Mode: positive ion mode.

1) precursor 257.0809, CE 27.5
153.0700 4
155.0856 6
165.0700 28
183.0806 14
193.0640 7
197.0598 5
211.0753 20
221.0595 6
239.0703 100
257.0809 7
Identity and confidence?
C15H13O4+; most likely C15H12O4 as [M+H]+. No structure assigned.
Peak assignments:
- m/z 155.0856 C12H11+
- m/z 165.0700 C13H9+
- m/z 183.0806 C13H11O+
- m/z 197.0598 C13H9O2+
- m/z 211.0753 C14H11O2+
- m/z 221.0595 C15H9O2+
- m/z 239.0703 C15H11O3+
- m/z 257.0809 C15H13O4+ precursor

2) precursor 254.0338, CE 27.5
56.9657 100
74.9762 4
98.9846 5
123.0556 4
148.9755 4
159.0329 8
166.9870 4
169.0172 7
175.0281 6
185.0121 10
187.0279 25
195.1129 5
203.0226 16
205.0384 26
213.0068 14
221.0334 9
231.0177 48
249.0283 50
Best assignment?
No confident match or formula.

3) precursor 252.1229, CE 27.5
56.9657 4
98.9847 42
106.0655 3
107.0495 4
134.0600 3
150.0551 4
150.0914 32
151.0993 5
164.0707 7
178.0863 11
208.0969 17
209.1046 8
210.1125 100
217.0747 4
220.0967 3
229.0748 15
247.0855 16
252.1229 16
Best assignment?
C13H18NO4+; most likely C13H17NO4 as [M+H]+. No structure assigned.
Peak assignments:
- m/z 107.0495 C7H7O+
- m/z 150.0914 C9H12NO+
- m/z 164.0707 C9H10NO2+
- m/z 178.0863 C10H12NO2+
- m/z 208.0969 C11H14NO3+
- m/z 210.1125 C11H16NO3+
- m/z 252.1229 C13H18NO4+ precursor

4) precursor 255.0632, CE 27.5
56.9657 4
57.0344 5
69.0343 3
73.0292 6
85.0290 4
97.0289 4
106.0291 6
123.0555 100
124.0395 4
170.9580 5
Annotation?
Not annotated.

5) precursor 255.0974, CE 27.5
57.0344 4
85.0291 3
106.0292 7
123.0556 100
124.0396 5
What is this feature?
C11H15N2O5, seen as [M]+. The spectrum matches Nicotinamide riboside, NC(=O)c1ccc[n+](C2OC(CO)C(O)C2O)c1 (MSI level 2).
Peak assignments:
- m/z 57.0344 C3H5O+
- m/z 85.0291 C4H5O2+
- m/z 106.0292 C6H4NO+
- m/z 123.0556 C6H7N2O+

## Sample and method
Organism listed for the study: Hydrangea macrophylla
Acquired on: Q Exactive
Title: Reference metabolome of Hydrangea macrophylla, several tissues, redundant spectra removed
